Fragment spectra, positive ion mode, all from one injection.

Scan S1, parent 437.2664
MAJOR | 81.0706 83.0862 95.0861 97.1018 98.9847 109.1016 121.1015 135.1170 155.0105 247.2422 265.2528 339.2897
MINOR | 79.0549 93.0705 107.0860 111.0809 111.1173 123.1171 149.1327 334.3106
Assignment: C21H41O7P, seen as [M+H]+: LPA 18:1. Double-bond position and branching are not determined. tR 9.9 min.
Annotated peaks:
81.0706 C6H9+
83.0862 C6H11+
93.0705 C7H9+
95.0861 C7H11+
97.1018 C7H13+
98.9847 H4O4P+
107.0860 C8H11+
109.1016 C8H13+
111.0809 C7H11O+
111.1173 C8H15+
121.1015 C9H13+
123.1171 C9H15+
135.1170 C10H15+
149.1327 C11H17+
155.0105 C3H8O5P+
247.2422 C18H31+
265.2528 C18H33O+
339.2897 C21H39O3+ loss of H3PO4

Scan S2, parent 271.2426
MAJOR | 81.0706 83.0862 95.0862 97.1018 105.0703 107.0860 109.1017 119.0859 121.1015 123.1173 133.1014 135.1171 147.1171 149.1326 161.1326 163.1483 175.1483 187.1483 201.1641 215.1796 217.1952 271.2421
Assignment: The ion is C20H31+. Estimated probability 1.00. tR 9.9 min.
Annotated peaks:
81.0706 C6H9+
83.0862 C6H11+
95.0862 C7H11+
97.1018 C7H13+
105.0703 C8H9+
107.0860 C8H11+
109.1017 C8H13+
119.0859 C9H11+
121.1015 C9H13+
123.1173 C9H15+
133.1014 C10H13+
135.1171 C10H15+
147.1171 C11H15+
149.1326 C11H17+
161.1326 C12H17+
163.1483 C12H19+
175.1483 C13H19+ loss of C7H12
187.1483 C14H19+ loss of C6H12
201.1641 C15H21+ loss of C5H10
215.1796 C16H23+ loss of C4H8
217.1952 C16H25+ loss of C4H6
271.2421 C20H31+ precursor

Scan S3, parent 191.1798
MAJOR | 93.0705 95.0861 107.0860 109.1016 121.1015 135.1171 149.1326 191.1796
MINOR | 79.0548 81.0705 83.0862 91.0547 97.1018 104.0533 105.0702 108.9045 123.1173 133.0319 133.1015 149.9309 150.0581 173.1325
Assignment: The ion is C14H23+. Estimated probability 1.00. tR 10.0 min.
Annotated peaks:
79.0548 C6H7+
81.0705 C6H9+
83.0862 C6H11+
93.0705 C7H9+ loss of C7H14
95.0861 C7H11+ loss of C7H12
97.1018 C7H13+ loss of C7H10
105.0702 C8H9+ loss of C6H14
107.0860 C8H11+ loss of C6H12
109.1016 C8H13+ loss of C6H10
121.1015 C9H13+ loss of C5H10
123.1173 C9H15+ loss of C5H8
133.1015 C10H13+ loss of C4H10
135.1171 C10H15+ loss of C4H8
149.1326 C11H17+ loss of C3H6
191.1796 C14H23+ precursor

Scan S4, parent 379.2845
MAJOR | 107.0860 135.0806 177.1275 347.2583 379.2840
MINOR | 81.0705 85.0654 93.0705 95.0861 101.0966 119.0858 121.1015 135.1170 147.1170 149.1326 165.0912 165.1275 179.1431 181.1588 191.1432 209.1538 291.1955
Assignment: The ion is C23H39O4+. Estimated probability 0.99. tR 10.0 min.
Annotated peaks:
81.0705 C6H9+
85.0654 C5H9O+
93.0705 C7H9+
95.0861 C7H11+
101.0966 C6H13O+
107.0860 C8H11+
119.0858 C9H11+
121.1015 C9H13+
135.0806 C9H11O+
135.1170 C10H15+
147.1170 C11H15+
149.1326 C11H17+
165.0912 C10H13O2+
165.1275 C11H17O+
177.1275 C12H17O+
179.1431 C12H19O+
181.1588 C12H21O+
191.1432 C13H19O+
209.1538 C13H21O2+
291.1955 C18H27O3+ loss of C5H12O
347.2583 C22H35O3+ loss of CH4O
379.2840 C23H39O4+ precursor

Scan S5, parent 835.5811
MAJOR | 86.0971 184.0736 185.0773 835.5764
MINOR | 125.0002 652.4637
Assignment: Unassigned. tR 10.0 min.

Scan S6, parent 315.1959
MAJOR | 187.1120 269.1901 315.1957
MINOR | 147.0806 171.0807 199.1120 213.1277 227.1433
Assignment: 1,4a-dimethyl-9-oxo-7-propan-2-yl-3,4,10,10a-tetrahydro-2H-phenanthrene-1-carboxylic acid, C20H26O3, [M+H]+, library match (level 2). SMILES CC(C)c1ccc2c(c1)C(=O)CC1C(C)(C(=O)O)CCCC21C. tR 10.0 min.
Annotated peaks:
147.0806 C10H11O+
171.0807 C12H11O+
187.1120 C13H15O+
199.1120 C14H15O+
213.1277 C15H17O+
227.1433 C16H19O+ loss of C4H8O2
269.1901 C19H25O+ loss of CH2O2
315.1957 C20H27O3+ precursor

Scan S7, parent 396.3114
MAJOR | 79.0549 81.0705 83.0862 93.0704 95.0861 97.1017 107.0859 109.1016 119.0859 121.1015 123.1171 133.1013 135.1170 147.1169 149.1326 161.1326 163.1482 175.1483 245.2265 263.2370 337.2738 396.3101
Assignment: The ion is C23H42NO4+. Estimated probability 0.99. tR 10.0 min.
Annotated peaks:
79.0549 C6H7+
81.0705 C6H9+
83.0862 C6H11+
93.0704 C7H9+
95.0861 C7H11+
97.1017 C7H13+
107.0859 C8H11+
109.1016 C8H13+
119.0859 C9H11+
121.1015 C9H13+
123.1171 C9H15+
133.1013 C10H13+
135.1170 C10H15+
147.1169 C11H15+
149.1326 C11H17+
161.1326 C12H17+
163.1482 C12H19+
175.1483 C13H19+
245.2265 C18H29+
263.2370 C18H31O+
337.2738 C21H37O3+ loss of C2H5NO
396.3101 C23H42NO4+ precursor

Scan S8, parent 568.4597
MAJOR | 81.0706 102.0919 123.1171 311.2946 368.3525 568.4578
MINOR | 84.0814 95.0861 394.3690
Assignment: C33H62NO6+; most likely C33H61NO6 as [M+H]+. No structure assigned. Estimated probability 0.97. tR 10.2 min.
Annotated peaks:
81.0706 C6H9+
84.0814 C5H10N+
95.0861 C7H11+
102.0919 C5H12NO+
123.1171 C9H15+
311.2946 C20H39O2+
368.3525 C23H46NO2+
568.4578 C33H62NO6+ precursor
Ranked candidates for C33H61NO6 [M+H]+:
CCCCCCCCCCCCCCCCCC(=O)OCCN1C(C)(C)CC(OC(=O)CCC(=O)O)CC1(C)C (in silico): 22%
something else: 78%

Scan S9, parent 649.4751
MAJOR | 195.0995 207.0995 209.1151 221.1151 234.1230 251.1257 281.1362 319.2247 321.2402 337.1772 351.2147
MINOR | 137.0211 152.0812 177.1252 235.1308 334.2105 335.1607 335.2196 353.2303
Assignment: No annotation. tR 10.3 min.

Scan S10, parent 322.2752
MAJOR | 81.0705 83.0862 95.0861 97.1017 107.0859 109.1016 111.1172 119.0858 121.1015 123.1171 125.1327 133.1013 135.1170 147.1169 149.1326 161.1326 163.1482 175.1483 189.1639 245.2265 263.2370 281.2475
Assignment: The ion is C20H36NO2+. Estimated probability 0.97. tR 10.3 min.
Annotated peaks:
81.0705 C6H9+
83.0862 C6H11+
95.0861 C7H11+
97.1017 C7H13+
107.0859 C8H11+
109.1016 C8H13+
111.1172 C8H15+
119.0858 C9H11+
121.1015 C9H13+
123.1171 C9H15+
125.1327 C9H17+
133.1013 C10H13+
135.1170 C10H15+
147.1169 C11H15+
149.1326 C11H17+
161.1326 C12H17+
163.1482 C12H19+
175.1483 C13H19+
189.1639 C14H21+
245.2265 C18H29+ loss of C2H7NO2
263.2370 C18H31O+ loss of C2H5NO
281.2475 C18H33O2+ loss of C2H3N

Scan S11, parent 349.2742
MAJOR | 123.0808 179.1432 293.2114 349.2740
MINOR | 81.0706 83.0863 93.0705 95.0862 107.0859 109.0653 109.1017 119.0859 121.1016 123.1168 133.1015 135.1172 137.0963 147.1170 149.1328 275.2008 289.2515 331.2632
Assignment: C22H37O3+; most likely C22H36O3 as [M+H]+. No structure assigned. Estimated probability 0.78. tR 10.3 min.
Annotated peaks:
81.0706 C6H9+
83.0863 C6H11+
93.0705 C7H9+
95.0862 C7H11+
107.0859 C8H11+
109.0653 C7H9O+
109.1017 C8H13+
119.0859 C9H11+
121.1016 C9H13+
123.0808 C8H11O+
123.1168 C9H15+
133.1015 C10H13+
135.1172 C10H15+
137.0963 C9H13O+
147.1170 C11H15+
149.1328 C11H17+
179.1432 C12H19O+
275.2008 C18H27O2+ loss of C4H10O
293.2114 C18H29O3+ loss of C4H8
331.2632 C22H35O2+ loss of H2O
349.2740 C22H37O3+ precursor
Ranked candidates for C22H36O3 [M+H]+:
12,15-Epoxy-13,14-dimethyleicosa-10,12,14-trienoic acid, CCCCCc1oc(C=CCCCCCCCCC(=O)O)c(C)c1C: 38%
something else: 62%

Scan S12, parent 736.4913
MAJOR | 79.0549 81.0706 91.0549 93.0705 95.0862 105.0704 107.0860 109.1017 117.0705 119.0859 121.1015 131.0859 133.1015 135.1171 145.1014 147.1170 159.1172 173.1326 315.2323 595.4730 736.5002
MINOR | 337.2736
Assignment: Level 3: PE 36:6 | C41H70NO8P | [M+H]+. tR 10.4 min.
Annotated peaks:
79.0549 C6H7+
81.0706 C6H9+
91.0549 C7H7+
93.0705 C7H9+
95.0862 C7H11+
105.0704 C8H9+
107.0860 C8H11+
109.1017 C8H13+
117.0705 C9H9+
119.0859 C9H11+
121.1015 C9H13+
131.0859 C10H11+
133.1015 C10H13+
135.1171 C10H15+
145.1014 C11H13+
147.1170 C11H15+
159.1172 C12H15+
173.1326 C13H17+
315.2323 C21H31O2+
337.2736 C21H37O3+
595.4730 C39H63O4+
736.5002 C41H71NO8P+ precursor

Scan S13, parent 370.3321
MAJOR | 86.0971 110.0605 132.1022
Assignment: C22H44NO3+; most likely C22H43NO3 as [M+H]+. No structure assigned. Estimated probability 0.99. tR 10.4 min.
Annotated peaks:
86.0971 C5H12N+
110.0605 C6H8NO+
132.1022 C6H14NO2+
Ranked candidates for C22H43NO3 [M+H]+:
Leu-C16:0, CCCCCCCCCCCCCCCC(=O)NC(CC(C)C)C(=O)O: 30%
N-Palmitoyl isoleucine, CCCCCCCCCCCCCCCC(=O)NC(C(=O)O)C(C)CC: 9%
something else: 61%

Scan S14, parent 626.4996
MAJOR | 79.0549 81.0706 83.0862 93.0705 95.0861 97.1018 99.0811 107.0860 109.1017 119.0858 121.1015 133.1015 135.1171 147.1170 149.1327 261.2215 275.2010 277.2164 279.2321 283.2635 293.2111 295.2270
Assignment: C36H68NO7+; most likely C36H64O7 as [M+NH4]+. No structure assigned. Estimated probability 0.93. tR 10.5 min.
Annotated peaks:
79.0549 C6H7+
81.0706 C6H9+
83.0862 C6H11+
93.0705 C7H9+
95.0861 C7H11+
97.1018 C7H13+
99.0811 C6H11O+
107.0860 C8H11+
109.1017 C8H13+
119.0858 C9H11+
121.1015 C9H13+
133.1015 C10H13+
135.1171 C10H15+
147.1170 C11H15+
149.1327 C11H17+
261.2215 C18H29O+
275.2010 C18H27O2+
277.2164 C18H29O2+
279.2321 C18H31O2+
283.2635 C18H35O2+
293.2111 C18H29O3+
295.2270 C18H31O3+

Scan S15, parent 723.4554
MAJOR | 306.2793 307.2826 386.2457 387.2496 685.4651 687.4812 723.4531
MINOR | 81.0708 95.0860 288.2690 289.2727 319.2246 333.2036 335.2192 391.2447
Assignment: Unknown. tR 10.5 min.

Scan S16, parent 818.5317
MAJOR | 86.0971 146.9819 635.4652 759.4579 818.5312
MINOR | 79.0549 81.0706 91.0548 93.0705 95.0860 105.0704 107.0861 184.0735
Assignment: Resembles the [M+Na]+ spectrum of PC 36:4 (m/z 804.5514); the precursor differs by +O -H2. So [M+Na]+ of C44H78NO9P. Likely change: CH2 oxidized to a carbonyl. The formula is firmer than the structure. tR 10.5 min.
Annotated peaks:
79.0549 C6H7+
81.0706 C6H9+
86.0971 C5H12N+
91.0548 C7H7+
93.0705 C7H9+
95.0860 C7H11+
105.0704 C8H9+
107.0861 C8H11+
146.9819 C2H5NaO4P+
759.4579 C41H69NaO9P+ loss of C3H9N
818.5312 C44H78NNaO9P+ precursor

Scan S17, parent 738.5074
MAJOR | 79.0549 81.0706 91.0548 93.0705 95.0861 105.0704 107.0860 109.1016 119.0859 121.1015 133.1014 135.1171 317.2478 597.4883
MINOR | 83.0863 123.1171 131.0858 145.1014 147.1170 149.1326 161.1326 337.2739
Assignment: phosphatidylethanolamine; PE 36:5; C41H72NO8P; [M+H]+. Only the total of carbons and double bonds is known. tR 10.6 min.
Annotated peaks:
79.0549 C6H7+
81.0706 C6H9+
83.0863 C6H11+
91.0548 C7H7+
93.0705 C7H9+
95.0861 C7H11+
105.0704 C8H9+
107.0860 C8H11+
109.1016 C8H13+
119.0859 C9H11+
121.1015 C9H13+
123.1171 C9H15+
131.0858 C10H11+
133.1014 C10H13+
135.1171 C10H15+
145.1014 C11H13+
147.1170 C11H15+
149.1326 C11H17+
161.1326 C12H17+
317.2478 C21H33O2+
337.2739 C21H37O3+
597.4883 C39H65O4+

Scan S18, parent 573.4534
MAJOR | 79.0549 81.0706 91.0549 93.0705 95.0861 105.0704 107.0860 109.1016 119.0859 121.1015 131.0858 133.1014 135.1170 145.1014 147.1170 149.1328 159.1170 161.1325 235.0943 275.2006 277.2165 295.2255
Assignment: Best formula C36H60O5 as [M+H]+; not identified further. tR 10.6 min.
Annotated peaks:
79.0549 C6H7+
81.0706 C6H9+
91.0549 C7H7+
93.0705 C7H9+
95.0861 C7H11+
105.0704 C8H9+
107.0860 C8H11+
109.1016 C8H13+
119.0859 C9H11+
121.1015 C9H13+
131.0858 C10H11+
133.1014 C10H13+
135.1170 C10H15+
145.1014 C11H13+
147.1170 C11H15+
149.1328 C11H17+
159.1170 C12H15+
161.1325 C12H17+
275.2006 C18H27O2+
277.2165 C18H29O2+

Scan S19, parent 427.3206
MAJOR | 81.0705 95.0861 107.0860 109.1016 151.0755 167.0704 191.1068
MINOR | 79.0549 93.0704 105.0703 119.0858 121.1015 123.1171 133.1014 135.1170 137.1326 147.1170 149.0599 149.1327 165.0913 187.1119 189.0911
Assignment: The ion is C28H43O3+. Estimated probability 1.00. tR 10.7 min.
Annotated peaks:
79.0549 C6H7+
81.0705 C6H9+
93.0704 C7H9+
95.0861 C7H11+
105.0703 C8H9+
107.0860 C8H11+
109.1016 C8H13+
119.0858 C9H11+
121.1015 C9H13+
123.1171 C9H15+
133.1014 C10H13+
135.1170 C10H15+
137.1326 C10H17+
147.1170 C11H15+
149.0599 C9H9O2+
149.1327 C11H17+
151.0755 C9H11O2+
165.0913 C10H13O2+
167.0704 C9H11O3+
187.1119 C13H15O+
189.0911 C12H13O2+
191.1068 C12H15O2+
Ranked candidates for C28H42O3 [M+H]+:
13'-Hydroxy-gamma-tocotrienol, CC(=CCCC(C)=CCCC(C)=CCCC1(C)CCc2cc(O)c(C)c(C)c2O1)CO: 19%
something else: 81%

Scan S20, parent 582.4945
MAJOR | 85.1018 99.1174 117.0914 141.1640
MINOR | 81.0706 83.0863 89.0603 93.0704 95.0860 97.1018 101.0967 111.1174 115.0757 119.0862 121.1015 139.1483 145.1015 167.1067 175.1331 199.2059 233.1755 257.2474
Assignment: C31H68NO8+; most likely C31H64O8 as [M+NH4]+. No structure assigned. Likely class: Organooxygen compounds. Estimated probability 0.94. tR 10.7 min.
Annotated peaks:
81.0706 C6H9+
83.0863 C6H11+
85.1018 C6H13+
93.0704 C7H9+
97.1018 C7H13+
99.1174 C7H15+
101.0967 C6H13O+
111.1174 C8H15+
117.0914 C6H13O2+
121.1015 C9H13+
139.1483 C10H19+
141.1640 C10H21+
167.1067 C10H15O2+
175.1331 C9H19O3+
199.2059 C13H27O+
233.1755 C12H25O4+
257.2474 C16H33O2+
Ranked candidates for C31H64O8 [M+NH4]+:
CCCCCCCCCCOCC(C)OCC(C)OCC(C)OCC(C)OCC(C)OCC(C)OCC(C)O (in silico): 12%
something else: 88%

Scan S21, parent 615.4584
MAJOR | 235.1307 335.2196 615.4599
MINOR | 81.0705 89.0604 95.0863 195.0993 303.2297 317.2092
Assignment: C36H64NaO6+; most likely C36H64O6 as [M+Na]+. No structure assigned. Estimated probability 0.93. tR 10.9 min.
Annotated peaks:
195.0993 C9H16NaO3+
235.1307 C12H20NaO3+
303.2297 C18H32NaO2+
317.2092 C18H30NaO3+
335.2196 C18H32NaO4+
615.4599 C36H64NaO6+ precursor

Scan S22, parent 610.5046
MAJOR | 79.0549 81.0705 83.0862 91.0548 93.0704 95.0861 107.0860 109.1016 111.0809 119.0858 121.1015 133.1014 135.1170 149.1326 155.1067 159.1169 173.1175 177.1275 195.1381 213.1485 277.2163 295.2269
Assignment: C36H68NO6+; most likely C36H64O6 as [M+NH4]+. No structure assigned. Estimated probability 0.97. tR 10.9 min.
Annotated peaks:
79.0549 C6H7+
81.0705 C6H9+
83.0862 C6H11+
91.0548 C7H7+
93.0704 C7H9+
95.0861 C7H11+
107.0860 C8H11+
109.1016 C8H13+
111.0809 C7H11O+
119.0858 C9H11+
121.1015 C9H13+
133.1014 C10H13+
135.1170 C10H15+
149.1326 C11H17+
155.1067 C9H15O2+
159.1169 C12H15+
173.1175 C9H17O3+
177.1275 C12H17O+
195.1381 C12H19O2+
213.1485 C12H21O3+
277.2163 C18H29O2+
295.2269 C18H31O3+

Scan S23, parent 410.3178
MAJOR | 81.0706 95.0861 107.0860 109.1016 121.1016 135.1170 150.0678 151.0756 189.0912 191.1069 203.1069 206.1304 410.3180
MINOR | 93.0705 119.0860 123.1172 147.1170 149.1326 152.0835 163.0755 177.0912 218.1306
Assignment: Precursor ion composition C28H42O2+; no structure assigned. tR 10.9 min.
Annotated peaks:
81.0706 C6H9+
93.0705 C7H9+
95.0861 C7H11+
107.0860 C8H11+
109.1016 C8H13+
119.0860 C9H11+
121.1016 C9H13+
123.1172 C9H15+
135.1170 C10H15+
147.1170 C11H15+
149.1326 C11H17+
150.0678 C9H10O2+•
151.0756 C9H11O2+
163.0755 C10H11O2+
177.0912 C11H13O2+
189.0912 C12H13O2+
191.1069 C12H15O2+
203.1069 C13H15O2+
206.1304 C13H18O2+•
410.3180 C28H42O2+ precursor

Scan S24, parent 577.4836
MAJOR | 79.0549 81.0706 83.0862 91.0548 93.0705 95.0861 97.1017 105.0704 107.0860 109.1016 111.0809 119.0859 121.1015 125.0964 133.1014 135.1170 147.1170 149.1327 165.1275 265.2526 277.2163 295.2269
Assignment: Level 4: C36H64O5 | [M+H]+. tR 10.9 min.
Annotated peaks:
79.0549 C6H7+
81.0706 C6H9+
83.0862 C6H11+
91.0548 C7H7+
93.0705 C7H9+
95.0861 C7H11+
97.1017 C7H13+
105.0704 C8H9+
107.0860 C8H11+
109.1016 C8H13+
111.0809 C7H11O+
119.0859 C9H11+
121.1015 C9H13+
125.0964 C8H13O+
133.1014 C10H13+
135.1170 C10H15+
147.1170 C11H15+
149.1327 C11H17+
165.1275 C11H17O+
265.2526 C18H33O+
277.2163 C18H29O2+
295.2269 C18H31O3+

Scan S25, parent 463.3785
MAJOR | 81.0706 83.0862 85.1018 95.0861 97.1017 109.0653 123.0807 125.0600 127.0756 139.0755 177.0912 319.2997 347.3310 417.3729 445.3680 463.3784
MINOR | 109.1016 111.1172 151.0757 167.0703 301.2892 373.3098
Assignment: The ion is C29H51O4+. Estimated probability 0.99. tR 10.9 min.
Annotated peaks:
81.0706 C6H9+
83.0862 C6H11+
85.1018 C6H13+
95.0861 C7H11+
97.1017 C7H13+
109.0653 C7H9O+
109.1016 C8H13+
111.1172 C8H15+
123.0807 C8H11O+
125.0600 C7H9O2+
127.0756 C7H11O2+
139.0755 C8H11O2+
151.0757 C9H11O2+
167.0703 C9H11O3+
177.0912 C11H13O2+
301.2892 C22H37+
319.2997 C22H39O+
347.3310 C24H43O+
373.3098 C25H41O2+ loss of C4H10O2
417.3729 C28H49O2+ loss of CH2O2
445.3680 C29H49O3+ loss of H2O
463.3784 C29H51O4+ precursor

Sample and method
Sample origin: Mus musculus
Acquired on: Q Exactive
Study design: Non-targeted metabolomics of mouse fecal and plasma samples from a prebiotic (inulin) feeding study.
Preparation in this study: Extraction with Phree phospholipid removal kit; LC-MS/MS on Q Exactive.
Run details: extract: Phree phospholipid removal kit; treatment: inulin prebiotic
Title: Plasma and Fecal Samples
Keywords: metabolomics, plasma
